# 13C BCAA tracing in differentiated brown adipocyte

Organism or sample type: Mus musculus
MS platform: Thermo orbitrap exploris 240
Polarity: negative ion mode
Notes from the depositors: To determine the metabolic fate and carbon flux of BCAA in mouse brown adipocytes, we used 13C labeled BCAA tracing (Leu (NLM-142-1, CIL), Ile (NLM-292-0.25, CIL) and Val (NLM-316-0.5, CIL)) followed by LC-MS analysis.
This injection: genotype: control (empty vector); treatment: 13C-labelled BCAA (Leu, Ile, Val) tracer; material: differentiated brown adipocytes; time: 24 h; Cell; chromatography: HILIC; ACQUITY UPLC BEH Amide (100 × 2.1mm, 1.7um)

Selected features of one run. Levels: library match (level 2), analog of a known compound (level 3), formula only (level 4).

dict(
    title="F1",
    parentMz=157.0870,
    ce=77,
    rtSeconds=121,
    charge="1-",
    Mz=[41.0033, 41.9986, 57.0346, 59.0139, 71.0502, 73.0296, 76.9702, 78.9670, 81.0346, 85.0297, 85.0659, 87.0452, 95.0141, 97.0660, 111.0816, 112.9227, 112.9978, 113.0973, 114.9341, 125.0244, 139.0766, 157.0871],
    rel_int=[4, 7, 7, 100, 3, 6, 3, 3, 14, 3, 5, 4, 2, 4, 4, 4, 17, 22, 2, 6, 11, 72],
    label=["C2HO- loss of C6H12O2", "", "C3H5O- loss of C5H8O2", "C2H3O2- loss of C6H10O", "", "C3H5O2- loss of C5H8O", "", "", "C5H5O- loss of C3H8O2", "", "C5H9O- loss of C3H4O2", "", "", "C6H9O- loss of C2H4O2", "C7H11O- loss of CH2O2", "", "", "C7H13O- loss of CO2", "", "", "C8H11O2- loss of H2O", "C8H13O3- (precursor)"]
)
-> Likely formula C8H14O3 ([M-H]-, ion C8H13O3-). Estimated probability 0.94.

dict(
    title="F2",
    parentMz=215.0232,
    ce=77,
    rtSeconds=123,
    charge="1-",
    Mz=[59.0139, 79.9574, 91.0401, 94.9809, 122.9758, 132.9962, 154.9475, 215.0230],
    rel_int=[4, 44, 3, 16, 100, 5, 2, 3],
    label=["C2H3O2- loss of C3H8O5S", "", "", "CH3O3S- loss of C4H8O4", "C2H3O4S- loss of C3H8O3", "C4H5O3S- loss of CH6O4", "", "C5H11O7S- (precursor)"]
)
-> Likely formula C5H12O7S ([M-H]-, ion C5H11O7S-). Estimated probability 0.84.

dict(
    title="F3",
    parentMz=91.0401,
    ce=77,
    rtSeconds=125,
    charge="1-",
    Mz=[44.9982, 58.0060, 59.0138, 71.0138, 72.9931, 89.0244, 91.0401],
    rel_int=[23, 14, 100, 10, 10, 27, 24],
    label=["CHO2- loss of C2H6O", "", "C2H3O2- loss of CH4O", "", "", "", "C3H7O3- (precursor)"]
)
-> Ion formula C3H7O3-; adduct and structure open. Likely class: Organooxygen compounds. Estimated probability 1.00.

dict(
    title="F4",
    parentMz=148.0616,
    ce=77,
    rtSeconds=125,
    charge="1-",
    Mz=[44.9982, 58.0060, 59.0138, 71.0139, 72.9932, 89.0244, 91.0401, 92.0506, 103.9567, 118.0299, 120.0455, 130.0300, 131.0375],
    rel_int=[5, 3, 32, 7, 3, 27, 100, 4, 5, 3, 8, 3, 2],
    label=["CHO2- loss of C4H9NO2", "", "C2H3O2- loss of C3H7NO2", "C3H3O2- loss of C2H7NO2", "", "C3H5O3- loss of C2H5NO", "C3H7O3- loss of C2H3NO", "", "", "", "", "", ""]
)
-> Likely formula C5H11NO4 ([M-H]-, ion C5H10NO4-). Estimated probability 0.86.
Candidates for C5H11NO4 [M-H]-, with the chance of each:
- N-(2,3-dihydroxypropoxymethyl)formamide, O=CNCOCC(O)CO 0.17
- 2,3-dihydroxypropyl N-methylcarbamate, CNC(=O)OCC(O)CO 0.06
- 1,3-dihydroxypropan-2-yl N-methylcarbamate, CNC(=O)OC(CO)CO 0.06
- not listed 0.71

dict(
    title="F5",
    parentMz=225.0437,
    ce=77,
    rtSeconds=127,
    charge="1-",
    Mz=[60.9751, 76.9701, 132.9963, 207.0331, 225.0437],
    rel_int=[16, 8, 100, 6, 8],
    label=["CHOS- loss of C6H12O5", "CHO2S- loss of C6H12O4", "C4H5O3S- loss of C3H8O3", "C7H11O5S- loss of H2O", "C7H13O6S- (precursor)"]
)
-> Likely formula C7H14O6S ([M-H]-, ion C7H13O6S-). Estimated probability 0.84.

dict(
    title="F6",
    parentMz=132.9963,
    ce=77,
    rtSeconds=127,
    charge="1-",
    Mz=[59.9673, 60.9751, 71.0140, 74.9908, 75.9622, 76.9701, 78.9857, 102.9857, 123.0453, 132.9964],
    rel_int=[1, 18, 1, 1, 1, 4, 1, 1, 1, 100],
    label=["", "CHOS- loss of C3H4O2", "C3H3O2- loss of CH2OS", "", "", "CHO2S- loss of C3H4O", "CH3O2S- loss of C3H2O", "", "", "C4H5O3S- (precursor)"]
)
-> Best ion formula, uncertain: C4H5O3S-. Estimated probability 0.66.

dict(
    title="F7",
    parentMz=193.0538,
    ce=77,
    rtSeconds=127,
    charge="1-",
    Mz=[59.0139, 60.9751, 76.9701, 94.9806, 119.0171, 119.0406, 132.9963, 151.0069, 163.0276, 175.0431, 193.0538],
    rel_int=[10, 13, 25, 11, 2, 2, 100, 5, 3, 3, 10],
    label=["C2H3O2- loss of C5H10O2S", "CHOS- loss of C6H12O3", "CHO2S- loss of C6H12O2", "CH3O3S- loss of C6H10O", "", "", "C4H5O3S- loss of C3H8O", "C4H7O4S- loss of C3H6", "", "", "C7H13O4S- (precursor)"]
)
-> Formula C7H14O4S ([M-H]-), rings plus double bonds: 1. No structure assigned.

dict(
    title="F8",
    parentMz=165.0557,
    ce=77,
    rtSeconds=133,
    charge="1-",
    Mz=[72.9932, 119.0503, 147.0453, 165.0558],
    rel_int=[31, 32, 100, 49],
    label=["C2HO3- loss of C7H8", "C8H7O- loss of CH2O2", "C9H7O2- loss of H2O", ""]
)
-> Ion formula C9H9O3-; adduct and structure open. Estimated probability 1.00.

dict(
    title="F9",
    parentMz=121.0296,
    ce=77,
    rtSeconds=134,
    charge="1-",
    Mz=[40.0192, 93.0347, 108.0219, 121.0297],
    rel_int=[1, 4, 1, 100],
    label=["", "C6H5O- loss of CO", "C6H4O2-•", "C7H5O2- (precursor)"]
)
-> Likely formula C7H6O2 ([M-H]-, ion C7H5O2-). Estimated probability 0.98.
Candidates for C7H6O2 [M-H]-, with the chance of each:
- 2-Hydroxybenzaldehyde, O=Cc1ccccc1O 0.30
- 3-Hydroxybenzaldehyde, O=Cc1cccc(O)c1 0.07
- not listed 0.63

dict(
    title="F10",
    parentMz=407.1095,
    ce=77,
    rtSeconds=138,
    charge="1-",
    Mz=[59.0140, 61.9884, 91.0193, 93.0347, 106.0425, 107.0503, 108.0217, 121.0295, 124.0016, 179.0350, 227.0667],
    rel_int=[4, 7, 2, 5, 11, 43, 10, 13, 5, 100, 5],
    label=["", "", "", "C6H5O-", "C7H6O-•", "C7H7O-", "", "C7H5O2-", "", "C9H7O4-", "C9H11N2O5- loss of C9H8O4"]
)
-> C18H19N2O9- fits the precursor and fragments; [M-H]- of C18H20N2O9. Structure not assigned.

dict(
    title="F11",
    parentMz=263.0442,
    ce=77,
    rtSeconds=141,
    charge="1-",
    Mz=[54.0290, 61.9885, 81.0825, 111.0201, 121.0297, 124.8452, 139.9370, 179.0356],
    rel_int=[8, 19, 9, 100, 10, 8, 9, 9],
    label=["", "", "", "C4H3N2O2- loss of C5H9ClO3", "C7H5O2- loss of C2H7ClN2O3", "", "", "C9H7O4- loss of H5ClN2O"]
)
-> Ion formula C9H12ClN2O5-; adduct and structure open. Likely class: Pyrimidine nucleosides. Estimated probability 0.99.

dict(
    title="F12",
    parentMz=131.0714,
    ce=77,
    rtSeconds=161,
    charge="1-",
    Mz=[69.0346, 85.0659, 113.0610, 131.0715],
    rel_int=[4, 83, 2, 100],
    label=["C4H5O- loss of C2H6O2", "C5H9O- loss of CH2O2", "", "C6H11O3- (precursor)"]
)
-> Ion formula C6H11O3-; adduct and structure open. Likely class: Fatty Acyls. Estimated probability 1.00.

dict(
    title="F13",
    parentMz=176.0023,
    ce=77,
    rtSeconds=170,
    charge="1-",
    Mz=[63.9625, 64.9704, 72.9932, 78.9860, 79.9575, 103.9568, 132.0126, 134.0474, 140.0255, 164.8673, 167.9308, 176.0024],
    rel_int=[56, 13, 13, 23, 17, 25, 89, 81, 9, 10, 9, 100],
    label=["", "HO2S- loss of C5H5NO2", "C2HO3- loss of C3H5NOS", "CH3O2S- loss of C4H3NO2", "", "", "C4H6NO2S- loss of CO2", "", "", "", "", "C5H6NO4S- (precursor)"]
)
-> Likely formula C5H7NO4S ([M-H]-, ion C5H6NO4S-). Estimated probability 0.97.
Candidates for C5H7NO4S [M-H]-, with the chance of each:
- 2-(1-cyanoethylsulfonyl)acetic acid, CC(C#N)S(=O)(=O)CC(=O)O 0.43
- 2-(2-cyanoethylsulfonyl)acetic acid, N#CCCS(=O)(=O)CC(=O)O 0.13
- 4-methyl-1,1-dioxo-1,4-thiazinane-3,5-dione, CN1C(=O)CS(=O)(=O)CC1=O 0.08
- Tidiacic, O=C(O)C1CSC(C(=O)O)N1 0.03
- not listed 0.33

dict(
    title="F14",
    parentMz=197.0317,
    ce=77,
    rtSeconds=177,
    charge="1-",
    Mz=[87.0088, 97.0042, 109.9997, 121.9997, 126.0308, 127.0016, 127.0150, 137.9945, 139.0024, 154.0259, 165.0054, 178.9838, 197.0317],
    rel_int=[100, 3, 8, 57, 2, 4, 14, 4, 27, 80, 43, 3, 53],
    label=["C3H3O3- loss of C3H2N4O", "", "C3N3O2- loss of C3H5NO2", "C4N3O2- loss of C2H5NO2", "", "", "C4H3N2O3- loss of C2H2N2O", "", "C4HN3O3-•", "C5H4N3O3- loss of HNCO", "", "", "C6H5N4O4- (precursor)"]
)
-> Likely formula C6H6N4O4 ([M-H]-, ion C6H5N4O4-). Estimated probability 0.84.

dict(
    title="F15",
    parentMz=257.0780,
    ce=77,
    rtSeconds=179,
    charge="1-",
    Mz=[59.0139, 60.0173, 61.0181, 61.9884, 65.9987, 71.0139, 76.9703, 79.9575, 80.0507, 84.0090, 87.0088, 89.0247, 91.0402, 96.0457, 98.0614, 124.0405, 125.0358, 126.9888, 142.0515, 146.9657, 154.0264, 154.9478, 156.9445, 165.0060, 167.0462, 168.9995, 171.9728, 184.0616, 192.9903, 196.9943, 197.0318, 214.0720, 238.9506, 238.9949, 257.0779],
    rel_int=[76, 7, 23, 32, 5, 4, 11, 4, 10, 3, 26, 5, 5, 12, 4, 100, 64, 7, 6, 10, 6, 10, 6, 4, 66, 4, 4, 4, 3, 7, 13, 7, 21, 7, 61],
    label=["C2H3O2- loss of C8H10N2O4", "", "", "", "C3NO- loss of C7H13NO5", "C3H3O2- loss of C7H10N2O4", "", "", "C5H6N- loss of C5H7NO6", "", "C3H3O3- loss of C7H10N2O3", "C3H5O3- loss of C7H8N2O3", "C3H7O3- loss of C7H6N2O3", "C5H6NO- loss of C5H7NO5", "", "C6H6NO2- loss of C4H7NO4", "C5H5N2O2- loss of C5H8O4", "", "C6H8NO3- loss of C4H5NO3", "", "", "", "", "", "C7H7N2O3- loss of C3H6O3", "", "", "C8H10NO4- loss of C2H3NO2", "", "", "", "C9H12NO5- loss of HNCO", "", "", "C10H13N2O6- (precursor)"]
)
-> Ion formula C10H13N2O6-; adduct and structure open. Estimated probability 1.00.

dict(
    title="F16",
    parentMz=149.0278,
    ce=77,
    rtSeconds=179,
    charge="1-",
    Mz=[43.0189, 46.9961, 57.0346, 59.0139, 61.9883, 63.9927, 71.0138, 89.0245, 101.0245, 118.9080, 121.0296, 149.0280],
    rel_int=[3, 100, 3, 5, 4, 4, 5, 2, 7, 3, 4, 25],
    label=["C2H3O- loss of C3H6O2S", "CH3S- loss of C4H6O3", "C3H5O- loss of C2H4O2S", "", "", "", "", "", "C4H5O3- loss of CH4S", "", "", "C5H9O3S- (precursor)"]
)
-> Neutral formula C5H10O3S ([M-H]-); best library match 2-hydroxy-4-(methylthio)butanoate, SMILES CSCCC(O)C(=O)O. Compound class: Fatty Acyls.

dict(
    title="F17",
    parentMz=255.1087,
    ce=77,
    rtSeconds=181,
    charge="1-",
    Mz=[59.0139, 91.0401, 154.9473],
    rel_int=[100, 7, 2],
    label=["C2H3O2- loss of C7H16O6", "C3H7O3- loss of C6H12O5", ""]
)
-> Best ion formula, uncertain: C9H19O8-. Estimated probability 0.84.

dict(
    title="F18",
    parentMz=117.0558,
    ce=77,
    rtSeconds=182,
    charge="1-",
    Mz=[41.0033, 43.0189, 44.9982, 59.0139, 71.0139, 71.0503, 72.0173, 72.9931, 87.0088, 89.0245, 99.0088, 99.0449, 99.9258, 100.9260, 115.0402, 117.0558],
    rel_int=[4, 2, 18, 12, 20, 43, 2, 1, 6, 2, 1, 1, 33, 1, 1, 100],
    label=["C2HO- loss of C3H8O2", "C2H3O- loss of C3H6O2", "CHO2- loss of C4H8O", "C2H3O2- loss of C3H6O", "C3H3O2- loss of C2H6O", "C4H7O- loss of CH2O2", "", "", "C3H3O3- loss of C2H6", "C3H5O3- loss of C2H4", "", "", "", "", "", "C5H9O3- (precursor)"]
)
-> Ion formula C5H9O3-; adduct and structure open. Likely class: Fatty Acyls. Estimated probability 1.00.
